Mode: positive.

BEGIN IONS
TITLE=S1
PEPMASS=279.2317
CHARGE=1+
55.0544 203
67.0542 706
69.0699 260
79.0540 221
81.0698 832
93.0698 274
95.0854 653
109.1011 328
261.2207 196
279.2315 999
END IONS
Composition C18H31O2+; not identified further. Possibly formed in the source. Confidence 1.00. RT = 368 s.
Peaks: 279.2315: C18H31O2+ (precursor); 261.2207: C18H29O+; 109.1011: C8H13+; 95.0854: C7H11+; 93.0698: C7H9+; 81.0698: C6H9+; 79.0540: C6H7+; 69.0699: C5H9+; 67.0542: C5H7+; 55.0544: C4H7+

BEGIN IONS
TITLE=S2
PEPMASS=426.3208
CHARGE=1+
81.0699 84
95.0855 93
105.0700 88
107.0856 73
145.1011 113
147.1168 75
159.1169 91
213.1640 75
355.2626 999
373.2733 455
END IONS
C24H40O5, seen as [M+NH4]+. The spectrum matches cholic acid, CC(CCC(=O)O)C1CCC2C3C(O)CC4CC(O)CCC4(C)C3CC(O)C12C (MSI level 2). RT = 368 s.
Peaks: 373.2733: C24H37O3+; 355.2626: C24H35O2+; 213.1640: C16H21+; 159.1169: C12H15+; 147.1168: C11H15+; 145.1011: C11H13+; 107.0856: C8H11+; 105.0700: C8H9+; 95.0855: C7H11+; 81.0699: C6H9+

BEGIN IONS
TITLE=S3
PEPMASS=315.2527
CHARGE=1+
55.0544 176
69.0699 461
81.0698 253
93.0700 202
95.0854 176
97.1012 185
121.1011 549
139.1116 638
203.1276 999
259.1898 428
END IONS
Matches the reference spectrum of Dibutyl sebacate. Formula C18H34O4, ion [M+H]+, structure CCCCOC(=O)CCCCCCCCC(=O)OCCCC. Class: Lipids and lipid-like molecules > Fatty Acyls. RT = 369 s.
Peaks: 259.1898: C14H27O4+ (piece *OC(=O)CCCCCCCCC(=O)OCCCC); 203.1276: C10H19O4+; 139.1116: C9H15O+; 121.1011: C9H13+; 97.1012: C7H13+; 95.0854: C7H11+; 93.0700: C7H9+; 81.0698: C6H9+; 69.0699: C5H9+; 55.0544: C4H7+

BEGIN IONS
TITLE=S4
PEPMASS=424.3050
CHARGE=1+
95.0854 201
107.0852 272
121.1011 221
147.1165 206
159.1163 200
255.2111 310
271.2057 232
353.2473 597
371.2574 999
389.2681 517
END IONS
C24H42NO5+; most likely C24H38O5 as [M+NH4]+. No structure assigned. Likely class: Steroids and steroid derivatives. Confidence 0.99. RT = 370 s.
Possible structures for C24H38O5 [M+NH4]+ (probability): CC(C(O)CC(=O)O)C1CCC2C3CCC4CC(=O)CCC4(C)C3CC(O)C12C (in silico): 0.05; CC1(C2C(O)CC3(O)C4CCC5CC(O)CCC5(C)C4CCC23C)COC(=O)C1: 0.05; something else: 0.90
Peaks: 389.2681: C24H37O4+; 371.2574: C24H35O3+; 353.2473: C24H33O2+; 159.1163: C12H15+; 147.1165: C11H15+; 121.1011: C9H13+; 107.0852: C8H11+; 95.0854: C7H11+

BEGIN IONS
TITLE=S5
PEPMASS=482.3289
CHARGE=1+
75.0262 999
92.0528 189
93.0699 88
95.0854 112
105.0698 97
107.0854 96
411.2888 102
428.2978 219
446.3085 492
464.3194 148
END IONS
C27H48NO4S+; most likely C27H47NO4S as [M+H]+. No structure assigned. Likely class: Steroids and steroid derivatives. Confidence 0.96. RT = 371 s.
Possible structures for C27H47NO4S [M+H]+ (probability): CSCCNC(=O)CCC(C)C1CCC2C3C(O)CC4CC(O)CCC4(C)C3CC(O)C12C: 0.45; CSCCNC(=O)CCC(C)C1CCC2C3C(O)C(O)C4CC(O)CCC4(C)C3CCC12C: 0.14; CSCCNC(=O)CCC(C)C1C(O)CC2C3C(O)CC4CC(O)CCC4(C)C3CCC21C (in silico): 0.03; something else: 0.38
Peaks: 464.3194: C27H46NO3S+; 446.3085: C27H44NO2S+; 428.2978: C27H42NOS+; 107.0854: C8H11+; 105.0698: C8H9+; 95.0854: C7H11+; 93.0699: C7H9+; 92.0528: C3H10NS+; 75.0262: C3H7S+

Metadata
Sample origin: Mus musculus
MS platform: Q Exactive
Preparation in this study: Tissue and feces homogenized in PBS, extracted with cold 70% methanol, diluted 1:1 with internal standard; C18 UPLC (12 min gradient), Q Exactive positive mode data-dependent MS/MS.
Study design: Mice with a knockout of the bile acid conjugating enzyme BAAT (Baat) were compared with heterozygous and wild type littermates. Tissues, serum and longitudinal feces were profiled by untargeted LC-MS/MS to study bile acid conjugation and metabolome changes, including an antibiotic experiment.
Material: feces
Genotype: Baat knockout
Extract: 70% methanol
Data set: BAAT knockout mouse metabolome
